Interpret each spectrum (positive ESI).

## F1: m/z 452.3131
81.070:30 C6H9+
83.061:44 C4H7N2+
84.081:20
86.097:22
93.070:17
95.061:90 C5H7N2+
95.086:30 C7H11+
109.102:15
110.072:714 C5H8N3+
111.075:38
112.087:71 C5H10N3+
156.077:329 C6H10N3O2+
157.080:21
184.074:27
406.307:171 C23H40N3O3+ (CH2O2 lost)
407.311:47
408.323:30 C23H42N3O3+ (CO2 lost)
452.313:999 precursor
Ion C24H42N3O5+, likely [M+H]+ of C24H41N3O5; structure open. Estimated probability 0.90. Retention time: 203 s.
Structure candidates for C24H41N3O5 [M+H]+, most likely first: 0.09 O=C(O)CCCCCCCCCCCCCCCCC(=O)NC(Cc1cnc[nH]1)C(=O)O (in silico) | 0.05 O=C(CCCCCCCC1OC1CCCCCCCCO)NC(Cc1cnc[nH]1)C(=O)O (in silico) | 0.86 none of these

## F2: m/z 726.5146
70.066:132 C4H8N+
72.081:707 C4H10N+
86.097:579 C5H12N+
120.081:83 C8H10N+
157.134:526 C8H17N2O+
171.150:167 C9H19N2O+
185.129:999 C9H17N2O2+
185.166:236 C10H21N2O+
199.145:211 C10H19N2O2+
213.161:321 C11H21N2O2+
239.176:154 C13H23N2O2+
284.197:830 C14H26N3O3+
285.201:115
312.229:178 C16H30N3O3+
383.266:411
384.270:98
397.282:101
496.350:189 C25H46N5O5+
Ion C36H68N7O8+, likely [M+H]+ of C36H67N7O8; structure open. Estimated probability 0.97. Retention time: 204 s.

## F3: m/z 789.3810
70.066:92 C4H8N+
72.081:89 C4H10N+
86.097:231 C5H12N+
102.055:32
110.072:31
120.081:999 C8H10N+
121.085:70
186.092:37
199.072:37
207.114:101 C11H15N2O2+
235.108:67 C12H15N2O3+
249.124:169 C13H17N2O3+
267.150:66 C17H19N2O+
277.119:189 C14H17N2O4+
279.171:91 C15H23N2O3+
295.145:30
346.141:102 C17H20N3O5+
364.149:59
Ion formula C41H53N6O10+; adduct and structure open. Likely class: Carboxylic acids and derivatives. Estimated probability 0.98. Retention time: 207 s.

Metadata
Sample origin: Mus musculus
Mass spectrometer: Q-Exactive
Run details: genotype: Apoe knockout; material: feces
Title: ApoEKO IHC mousegut
MassIVE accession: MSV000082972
